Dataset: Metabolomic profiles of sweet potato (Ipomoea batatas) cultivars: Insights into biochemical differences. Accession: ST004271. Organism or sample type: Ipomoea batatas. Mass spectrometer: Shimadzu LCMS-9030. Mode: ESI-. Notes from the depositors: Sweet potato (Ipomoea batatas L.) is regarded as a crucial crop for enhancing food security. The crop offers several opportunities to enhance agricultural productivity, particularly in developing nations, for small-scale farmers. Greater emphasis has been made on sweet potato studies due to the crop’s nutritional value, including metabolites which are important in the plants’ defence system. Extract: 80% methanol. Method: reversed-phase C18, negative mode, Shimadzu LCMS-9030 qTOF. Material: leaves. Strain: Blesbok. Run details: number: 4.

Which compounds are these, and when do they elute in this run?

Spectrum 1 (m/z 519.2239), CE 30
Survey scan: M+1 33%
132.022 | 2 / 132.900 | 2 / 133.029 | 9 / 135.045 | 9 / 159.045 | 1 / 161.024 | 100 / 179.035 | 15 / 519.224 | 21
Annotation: Ion formula probably C27H35O10-. Eluted at 289 s.

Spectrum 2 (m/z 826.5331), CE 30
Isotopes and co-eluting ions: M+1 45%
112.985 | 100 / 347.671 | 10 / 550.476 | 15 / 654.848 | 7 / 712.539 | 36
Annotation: Composition C42H75F3NO11-; not identified further. Another ion of the same compound would help confirm this. Eluted at 628 s.

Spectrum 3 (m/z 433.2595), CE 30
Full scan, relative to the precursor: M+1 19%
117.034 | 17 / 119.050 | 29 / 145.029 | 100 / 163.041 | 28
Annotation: Peaks explained: 163.041 C9H7O3-, 145.029 C9H5O2-, 119.050 C8H7O-, 117.034 C8H5O-. Likely formula C25H38O6 ([M-H]-, ion C25H37O6-). Eluted at 347 s.
Chance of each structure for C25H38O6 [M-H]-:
  4% O=C(O)CCCCCCCC(O)CCCCCCCOC(=O)C=Cc1ccc(O)cc1 (in silico)
  4% O=C(O)CCCCCCCCC(O)CCCCCCOC(=O)C=Cc1ccc(O)cc1 (in silico)
  3% O=C(O)CCCCCCCCC(CCCCCCO)OC(=O)C=Cc1ccc(O)cc1 (in silico)
  89% not listed

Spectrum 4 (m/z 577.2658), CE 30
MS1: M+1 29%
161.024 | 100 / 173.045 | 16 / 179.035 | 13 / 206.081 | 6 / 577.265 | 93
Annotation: Likely formula C30H42O11 ([M-H]-, ion C30H41O11-). Eluted at 251 s.

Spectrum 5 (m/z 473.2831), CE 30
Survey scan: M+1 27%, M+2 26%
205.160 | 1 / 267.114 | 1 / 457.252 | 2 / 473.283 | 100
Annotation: Peaks explained: 457.252 C27H38O4P-, 267.114 C14H20O3P-, 205.160 C14H21O-. Composition C28H42O4P-; not identified further. Eluted at 542 s.

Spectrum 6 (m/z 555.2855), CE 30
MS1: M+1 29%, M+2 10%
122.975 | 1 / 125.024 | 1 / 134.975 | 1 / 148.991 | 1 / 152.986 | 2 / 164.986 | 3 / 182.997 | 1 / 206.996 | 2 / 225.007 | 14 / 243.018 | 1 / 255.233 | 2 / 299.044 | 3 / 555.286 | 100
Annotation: Assigned ions: 299.044 C9H15O9S-, 255.233 C16H31O2-, 225.007 C6H9O7S-, 206.996 C6H7O6S-, 164.986 C4H5O5S-, 152.986 C3H5O5S-. Composition C25H47O11S-; not identified further. Class: Glycerolipids. Eluted at 454 s.

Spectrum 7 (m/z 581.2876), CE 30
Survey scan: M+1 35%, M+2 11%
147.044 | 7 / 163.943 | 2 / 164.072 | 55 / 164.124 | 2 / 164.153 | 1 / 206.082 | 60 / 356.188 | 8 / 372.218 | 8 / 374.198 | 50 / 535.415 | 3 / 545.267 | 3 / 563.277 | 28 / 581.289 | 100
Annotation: Fragments: 563.277 C32H39N2O7-, 374.198 C21H28NO5-, 206.082 C11H12NO3-, 164.072 C9H10NO2-. C32H41N2O8- fits the precursor and fragments; [M-H]- of C32H42N2O8. Structure not assigned. Eluted at 290 s.

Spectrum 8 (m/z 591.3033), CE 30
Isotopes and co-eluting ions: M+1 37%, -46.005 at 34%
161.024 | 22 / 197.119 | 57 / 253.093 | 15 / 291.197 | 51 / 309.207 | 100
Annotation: Ion formula probably C28H47O13-. Eluted at 287 s.

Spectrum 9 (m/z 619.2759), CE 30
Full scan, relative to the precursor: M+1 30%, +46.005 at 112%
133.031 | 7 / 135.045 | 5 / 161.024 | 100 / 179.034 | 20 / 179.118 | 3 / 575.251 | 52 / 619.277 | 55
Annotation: Likely formula C32H44O12 ([M-H]-, ion C32H43O12-). Eluted at 251 s.

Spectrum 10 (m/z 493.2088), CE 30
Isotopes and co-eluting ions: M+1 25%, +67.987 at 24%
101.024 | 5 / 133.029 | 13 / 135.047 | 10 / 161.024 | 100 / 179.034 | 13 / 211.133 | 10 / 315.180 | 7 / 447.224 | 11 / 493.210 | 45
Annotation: Assigned ions: 315.180 C16H27O6-, 211.133 C12H19O3-, 161.024 C9H5O3-, 133.029 C8H5O2-, 101.024 C4H5O3-. Likely formula C25H34O10 ([M-H]-, ion C25H33O10-). Eluted at 257 s.

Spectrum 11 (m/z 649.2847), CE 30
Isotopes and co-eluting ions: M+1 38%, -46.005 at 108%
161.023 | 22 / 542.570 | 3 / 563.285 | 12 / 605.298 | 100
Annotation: Composition C33H45O13-; not identified further. Eluted at 293 s.

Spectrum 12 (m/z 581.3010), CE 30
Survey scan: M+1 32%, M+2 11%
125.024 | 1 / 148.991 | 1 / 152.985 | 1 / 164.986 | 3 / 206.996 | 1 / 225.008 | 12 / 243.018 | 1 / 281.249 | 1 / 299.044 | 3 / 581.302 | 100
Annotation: Composition C27H49O11S-; not identified further. Eluted at 471 s.

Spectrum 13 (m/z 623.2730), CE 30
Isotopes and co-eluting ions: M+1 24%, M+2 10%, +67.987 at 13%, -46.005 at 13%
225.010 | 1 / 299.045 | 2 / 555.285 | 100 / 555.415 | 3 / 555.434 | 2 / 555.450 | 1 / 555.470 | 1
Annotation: Composition C26H48NaO13S-; not identified further. Class: Glycerolipids. Another ion of the same compound would help confirm this. Eluted at 457 s.

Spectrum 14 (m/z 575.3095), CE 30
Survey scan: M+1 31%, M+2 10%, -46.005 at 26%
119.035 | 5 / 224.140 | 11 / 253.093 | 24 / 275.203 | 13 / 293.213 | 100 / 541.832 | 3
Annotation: Composition C28H47O12-; not identified further. Eluted at 318 s.

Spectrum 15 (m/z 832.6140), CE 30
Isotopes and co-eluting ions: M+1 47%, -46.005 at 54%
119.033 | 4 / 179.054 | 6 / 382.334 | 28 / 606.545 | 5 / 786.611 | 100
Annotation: Composition C45H86NO12-; not identified further. Eluted at 601 s.

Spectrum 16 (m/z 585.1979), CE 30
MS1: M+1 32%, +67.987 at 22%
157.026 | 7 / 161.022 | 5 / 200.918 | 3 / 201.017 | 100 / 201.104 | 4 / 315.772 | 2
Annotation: Likely formula C28H36O12 ([M+Na-2H]-, ion C28H34NaO12-). Another ion of the same compound would help confirm this. Eluted at 280 s.

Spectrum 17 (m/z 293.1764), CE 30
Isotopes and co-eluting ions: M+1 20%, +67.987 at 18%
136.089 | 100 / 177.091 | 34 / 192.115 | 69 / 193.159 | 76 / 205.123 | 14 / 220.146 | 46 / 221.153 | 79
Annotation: Precursor ion composition C17H25O4-; no structure assigned. Eluted at 301 s.

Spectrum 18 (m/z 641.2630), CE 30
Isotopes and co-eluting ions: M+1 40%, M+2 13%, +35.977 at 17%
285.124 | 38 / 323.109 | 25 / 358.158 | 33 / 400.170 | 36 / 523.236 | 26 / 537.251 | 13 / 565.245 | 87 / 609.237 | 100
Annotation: Likely formula C35H38N4O8 ([M-H]-, ion C35H37N4O8-). Eluted at 284 s.
Chance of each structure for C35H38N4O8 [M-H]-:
  30% Ep-PxB-6, C=CC1=C(C)C(=Cc2[nH]c(C3c4[nH]c(Cc5[nH]c(C=O)c(C)c5CCO)c(C)c4C(=O)C3C(=O)OC)c(CCC(=O)O)c2C)NC1=O
  4% C=CC1=C(C)C(Cc2[nH]c(C3c4[nH]c(Cc5[nH]c(C=O)c(C=O)c5CC)c(C)c4C(=O)C3C(=O)OC)c(CCC(=O)O)c2C)NC1=O (in silico)
  66% not listed
